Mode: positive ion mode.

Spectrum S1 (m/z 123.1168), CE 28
67.055 (52)(C5H7+ loss of C4H8) 79.054 (8)(C6H7+ loss of C3H8) 81.070 (100)(C6H9+ loss of C3H6) 123.117 (28)(C9H15+ precursor)
Call: Composition C9H15+; not identified further. Confidence 1.00.

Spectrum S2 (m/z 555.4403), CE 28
67.055 (9)(C5H7+) 81.070 (12)(C6H9+) 83.086 (9)(C6H11+) 95.086 (16)(C7H11+) 109.101 (11)(C8H13+) 537.431 (8)(C36H57O3+ loss of H2O) 555.440 (100)(C36H59O4+ precursor)
Call: Ion formula probably C36H59O4+. Confidence 0.51.

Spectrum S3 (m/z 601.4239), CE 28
81.070 (8)(C6H9+) 93.070 (14)(C7H9+) 95.086 (9)(C7H11+) 105.070 (9)(C8H9+) 107.086 (11)(C8H11+) 109.101 (7)(C8H13+) 119.085 (18)(C9H11+) 121.101 (16)(C9H13+) 133.101 (12)(C10H13+) 137.096 (7)(C9H13O+) 145.101 (15)(C11H13+) 147.080 (11)(C10H11O+) 151.075 (9)(C9H11O2+) 157.101 (10)(C12H13+) 159.117 (13)(C12H15+) 163.112 (7)(C11H15O+) 165.091 (43)(C10H13O2+) 171.117 (6)(C13H15+) 181.122 (10)(C11H17O2+) 203.143 (16)(C14H19O+) 221.153 (100)(C14H21O2+) 222.157 (11) 367.261 (8) 491.352 (9)(C33H47O3+) 520.356 (6) 583.413 (19)(C40H55O3+ loss of H2O) 584.417 (8) 601.424 (61)(C40H57O4+ precursor)
Call: Composition C40H57O4+; not identified further. Class: Prenol lipids. Confidence 1.00.

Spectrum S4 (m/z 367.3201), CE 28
55.055 (10)(C4H7+) 57.034 (9)(C3H5O+) 57.070 (17)(C4H9+) 67.055 (12)(C5H7+) 69.070 (29)(C5H9+) 71.086 (11)(C5H11+) 81.070 (21)(C6H9+) 83.086 (28)(C6H11+) 95.086 (23)(C7H11+) 97.101 (23)(C7H13+) 109.101 (16)(C8H13+) 111.117 (9)(C8H15+) 121.101 (14)(C9H13+) 135.117 (12)(C10H15+) 293.283 (15)(C20H37O+ loss of C3H6O2) 367.320 (100)(C23H43O3+ precursor)
Call: Composition C23H43O3+; not identified further. Class: Glycerolipids. Confidence 1.00.

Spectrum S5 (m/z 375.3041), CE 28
57.070 (4)(C4H9+) 69.070 (29)(C5H9+) 81.070 (2)(C6H9+) 83.086 (8)(C6H11+) 95.086 (3)(C7H11+) 109.101 (2)(C8H13+) 157.101 (5)(C12H13+) 195.117 (4)(C15H15+) 197.132 (2)(C15H17+) 209.132 (5)(C16H17+) 211.148 (3)(C16H19+) 221.132 (2)(C17H17+) 223.148 (6)(C17H19+) 234.139 (2) 235.147 (5)(C18H19+) 249.163 (19)(C19H21+) 250.170 (15) 251.178 (13)(C19H23+) 252.182 (2) 375.304 (100)(C28H39+ precursor)
Call: Composition C28H39+; not identified further. Confidence 1.00.

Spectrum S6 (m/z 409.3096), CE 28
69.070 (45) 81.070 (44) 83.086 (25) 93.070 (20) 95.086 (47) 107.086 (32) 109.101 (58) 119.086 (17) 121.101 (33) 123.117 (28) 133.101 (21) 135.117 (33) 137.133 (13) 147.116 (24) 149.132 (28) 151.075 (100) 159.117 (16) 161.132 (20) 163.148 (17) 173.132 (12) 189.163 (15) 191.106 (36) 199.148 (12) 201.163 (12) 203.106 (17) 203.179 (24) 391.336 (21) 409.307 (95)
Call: Unassigned.

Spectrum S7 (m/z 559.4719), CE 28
57.070 (4)(C4H9+) 67.055 (10)(C5H7+) 69.070 (12)(C5H9+) 81.070 (15)(C6H9+) 83.086 (9)(C6H11+) 93.070 (7)(C7H9+) 95.086 (19)(C7H11+) 97.101 (7)(C7H13+) 105.070 (5)(C8H9+) 107.085 (9)(C8H11+) 109.101 (11)(C8H13+) 119.085 (8)(C9H11+) 121.101 (10)(C9H13+) 123.117 (5)(C9H15+) 131.085 (5)(C10H11+) 133.101 (5)(C10H13+) 135.117 (6)(C10H15+) 147.117 (5)(C11H15+) 149.132 (5)(C11H17+) 161.132 (4)(C12H17+) 175.148 (4)(C13H19+) 541.461 (7)(C36H61O3+ loss of H2O) 559.470 (100)(C36H63O4+ precursor)
Call: Ion formula probably C36H63O4+. Confidence 0.82.

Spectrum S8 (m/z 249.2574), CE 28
67.055 (45)(C5H7+) 69.070 (18)(C5H9+) 81.070 (71)(C6H9+) 83.086 (20)(C6H11+) 95.086 (100)(C7H11+) 97.101 (25)(C7H13+) 109.101 (56)(C8H13+) 123.117 (18)(C9H15+) 203.179 (10)
Call: Composition C18H33+; not identified further. Confidence 1.00.

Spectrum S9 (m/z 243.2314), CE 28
57.070 (24)(C4H9+) 69.070 (13)(C5H9+) 71.086 (15)(C5H11+) 103.075 (25)(C5H11O2+) 117.091 (17)(C6H13O2+) 243.231 (100)(C15H31O2+ precursor)
Call: C15H31O2+; most likely C15H30O2 as [M+H]+. No structure assigned. Class: Fatty Acyls. Confidence 0.98.
Possible structures for C15H30O2 [M+H]+ (probability): Methyl tetradecanoate, CCCCCCCCCCCCCC(=O)OC 22% | Pentadecanoic acid, CCCCCCCCCCCCCCC(=O)O 4% | something else 74%

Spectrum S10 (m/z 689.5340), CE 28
81.070 (19)(C6H9+) 95.086 (21)(C7H11+) 109.101 (22)(C8H13+) 279.231 (65)(C18H31O2+) 297.241 (58)(C18H33O3+) 315.253 (28)(C18H35O4+) 357.278 (100)(C24H37O2+) 358.281 (21)
Call: Best formula C42H72O7 as [M+H]+; not identified further.

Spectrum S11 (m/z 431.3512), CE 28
69.070 (14)(C5H9+) 81.070 (18)(C6H9+) 83.086 (22)(C6H11+) 95.086 (18)(C7H11+) 97.101 (5)(C7H13+) 109.101 (12)(C8H13+) 111.080 (6)(C7H11O+) 123.117 (7)(C9H15+) 129.091 (7)(C7H13O2+) 139.112 (8)(C9H15O+) 147.117 (8)(C11H15+) 151.075 (53)(C9H11O2+) 152.083 (6)(C9H12O2+•) 161.132 (6)(C12H17+) 164.083 (13)(C10H12O2+•) 189.091 (7)(C12H13O2+) 191.106 (46)(C12H15O2+) 255.210 (33)(C19H27+) 256.213 (7) 273.221 (47)(C19H29O+) 274.224 (8) 414.349 (6)(C28H46O2+•) 431.351 (100)(C28H47O3+ precursor)
Call: Composition C28H47O3+; not identified further. Confidence 0.99.

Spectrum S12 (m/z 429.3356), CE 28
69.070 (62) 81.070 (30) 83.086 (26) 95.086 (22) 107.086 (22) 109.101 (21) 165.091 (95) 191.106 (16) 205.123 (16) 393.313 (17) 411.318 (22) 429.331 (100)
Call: Not annotated.

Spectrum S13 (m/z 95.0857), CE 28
55.055 (18)(C4H7+ loss of C3H4) 67.055 (75)(C5H7+ loss of C2H4) 93.070 (15) 95.086 (100)(C7H11+ precursor)
Call: Composition C7H11+; not identified further. Confidence 0.99.

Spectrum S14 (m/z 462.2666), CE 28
81.070 (19)(C6H9+) 93.070 (6)(C7H9+) 95.086 (5)(C7H11+) 105.070 (7)(C8H9+) 107.085 (5)(C8H11+) 121.101 (5)(C9H13+) 126.022 (68)(C2H8NO3S+) 131.085 (7) 133.101 (9)(C10H13+) 145.101 (7)(C11H13+) 147.116 (6)(C11H15+) 157.101 (6)(C12H13+) 159.116 (22)(C12H15+) 161.132 (16)(C12H17+) 171.116 (12)(C13H15+) 173.132 (6)(C13H17+) 175.148 (6)(C13H19+) 185.132 (11)(C14H17+) 199.148 (26)(C15H19+) 208.063 (16)(C7H14NO4S+) 209.132 (12)(C16H17+) 213.163 (13)(C16H21+) 227.142 (9)(C16H19O+) 319.241 (16)(C24H31+) 337.251 (34)(C24H33O+) 338.255 (8) 382.204 (8) 462.266 (100)(C26H40NO4S+ precursor)
Call: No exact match. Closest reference: taurohyocholic acid, CC(CCC(=O)NCCS(=O)(=O)O)C1CCC2C3C(O)C(O)C4CC(O)CCC4(C)C3CCC12C ([M+H-2H2O]+ 480.2778), shifted by -18.0106 (-H2O). That gives C26H40NO4S+. The formula is firmer than the structure.

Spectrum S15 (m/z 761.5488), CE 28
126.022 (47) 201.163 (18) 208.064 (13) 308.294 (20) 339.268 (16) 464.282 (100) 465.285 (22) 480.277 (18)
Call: Unassigned.

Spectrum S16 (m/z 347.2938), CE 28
69.070 (4)(C5H9+) 123.044 (100)(C7H7O2+) 124.047 (7) 347.294 (38)(C23H39O2+ precursor)
Call: Composition C23H39O2+; not identified further. Confidence 0.99.
Possible structures for C23H38O2 [M+H]+ (probability): 2-heptadecylcyclohexa-2,5-diene-1,4-dione, CCCCCCCCCCCCCCCCCC1=CC(=O)C=CC1=O 28% | 4-[(Z)-heptadec-10-enyl]benzene-1,2-diol, CCCCCCC=CCCCCCCCCCc1ccc(O)c(O)c1 9% | heptadecenylresorcinol, CCCCCCCCCCCCCCCC=Cc1c(O)cccc1O 3% | something else 60%

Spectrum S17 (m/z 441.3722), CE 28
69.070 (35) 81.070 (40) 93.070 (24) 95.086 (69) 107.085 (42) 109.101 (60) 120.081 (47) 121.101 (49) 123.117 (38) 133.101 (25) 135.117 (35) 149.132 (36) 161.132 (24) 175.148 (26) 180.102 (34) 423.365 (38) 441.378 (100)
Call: Unknown.

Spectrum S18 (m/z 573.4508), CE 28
67.055 (28)(C5H7+) 69.070 (18)(C5H9+) 71.086 (21)(C5H11+) 81.070 (36)(C6H9+) 83.086 (22)(C6H11+) 93.070 (13)(C7H9+) 95.086 (35)(C7H11+) 97.101 (30)(C7H13+) 99.081 (14)(C6H11O+) 107.086 (18)(C8H11+) 109.101 (20)(C8H13+) 119.085 (15)(C9H11+) 121.101 (17)(C9H13+) 123.117 (10)(C9H15+) 125.096 (26)(C8H13O+) 131.085 (11)(C10H11+) 133.101 (11)(C10H13+) 145.101 (11)(C11H13+) 173.132 (11)(C13H17+) 189.112 (17)(C9H17O4+) 279.232 (19)(C18H31O2+) 439.358 (11) 457.368 (12)(C30H49O3+) 537.430 (14)(C36H57O3+ loss of 2 H2O) 555.440 (58)(C36H59O4+ loss of H2O) 556.444 (18) 557.452 (18) 573.450 (100)(C36H61O5+ precursor)
Call: Level 4: C36H61O5+.

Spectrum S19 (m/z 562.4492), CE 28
124.006 (71)(C2H6NO3S+) 320.224 (64)(C16H34NO3S+) 334.240 (100)(C17H36NO3S+) 335.243 (22) 338.235 (59)(C16H36NO4S+) 352.251 (99)(C17H38NO4S+) 544.439 (28)(C31H62NO4S+ loss of H2O) 562.449 (46)(C31H64NO5S+ precursor)
Call: C31H64NO5S+; most likely C31H63NO5S as [M+H]+. No structure assigned. Class: Fatty Acyls. Confidence 0.98.
Possible structures for C31H63NO5S [M+H]+ (probability): 3-hydroxy-2-(tetradecanoylamino)heptadecane-1-sulfonic acid, CCCCCCCCCCCCCCC(O)C(CS(=O)(=O)O)NC(=O)CCCCCCCCCCCCC 25% | 3-hydroxy-2-(pentadecanoylamino)hexadecane-1-sulfonic acid, CCCCCCCCCCCCCCC(=O)NC(CS(=O)(=O)O)C(O)CCCCCCCCCCCCC 16% | something else 59%

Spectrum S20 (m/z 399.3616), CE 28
57.070 (10)(C4H9+) 69.070 (15)(C5H9+) 71.086 (10)(C5H11+) 81.070 (14)(C6H9+) 83.086 (14)(C6H11+) 95.086 (18)(C7H11+) 97.101 (15)(C7H13+) 107.085 (15)(C8H11+) 109.101 (16)(C8H13+) 119.085 (11)(C9H11+) 121.101 (17)(C9H13+) 133.101 (12)(C10H13+) 135.117 (11)(C10H15+) 145.101 (12)(C11H13+) 147.117 (15)(C11H15+) 159.117 (12)(C12H15+) 161.132 (14)(C12H17+) 173.133 (9)(C13H17+) 187.148 (17)(C14H19+) 201.163 (20)(C15H21+) 213.163 (23)(C16H21+) 215.179 (11)(C16H23+) 219.174 (18)(C15H23O+) 227.179 (11)(C17H23+) 231.174 (23)(C16H23O+) 381.351 (35)(C28H45+ loss of H2O) 382.354 (10) 399.362 (100)(C28H47O+ precursor)
Call: Composition C28H47O+; not identified further. Class: Steroids and steroid derivatives. Confidence 1.00.
Possible structures (probability): ergosta-5,7-dien-3betabeta-ol, CC(C)C(C)CCC(C)C1CCC2C3=CC=C4CC(O)CCC4(C)C3CCC21C as [M+H]+ 9% | CC(C)C(C)CCC(C)C1CCC2C3C(O)C(O)C4CC(O)CCC4(C)C3CCC12C as [M+H-2H2O]+ (in silico) 3% | something else 88%

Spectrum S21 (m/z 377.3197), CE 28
57.070 (3)(C4H9+) 69.070 (17)(C5H9+) 81.070 (3)(C6H9+) 83.086 (4)(C6H11+) 93.070 (3)(C7H9+) 95.085 (3)(C7H11+) 97.101 (2)(C7H13+) 107.085 (3)(C8H11+) 109.101 (2)(C8H13+) 121.101 (2)(C9H13+) 123.117 (2)(C9H15+) 135.117 (2)(C10H15+) 149.132 (4)(C11H17+) 157.101 (30)(C12H13+) 158.104 (3) 159.117 (26)(C12H15+) 160.120 (3) 171.116 (6)(C13H15+) 197.132 (3)(C15H17+) 211.148 (2)(C16H19+) 251.178 (3) 252.184 (2) 253.195 (3)(C19H25+) 377.319 (100)(C28H41+ precursor)
Call: Composition C28H41+; not identified further. Confidence 0.99.
Possible structures for C28H44O2 [M+H-2H2O]+ (probability): CC1=C(C=CC2=CCCC3(C)C2CCC3C(C)C=CC(C)C(C)C)CC(O)CC1O 6% | CC(C)C(C)C=CC(C)C1CCC2C3=C(CCC21C)C1(C)CCC(O)CC1(O)C=C3 (in silico) 5% | something else 89%

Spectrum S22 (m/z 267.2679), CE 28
55.055 (13)(C4H7+) 57.070 (97)(C4H9+) 67.055 (41)(C5H7+) 69.070 (37)(C5H9+) 71.086 (100)(C5H11+) 81.070 (61)(C6H9+) 83.086 (46)(C6H11+) 85.101 (52)(C6H13+) 95.086 (100)(C7H11+) 96.089 (8) 97.101 (44)(C7H13+) 98.105 (5) 109.101 (47)(C8H13+) 111.117 (17)(C8H15+) 123.117 (20)(C9H15+) 137.132 (6)(C10H17+) 248.245 (7) 267.267 (6)(C18H35O+ precursor)
Call: Composition C18H35O+; not identified further. Confidence 1.00.
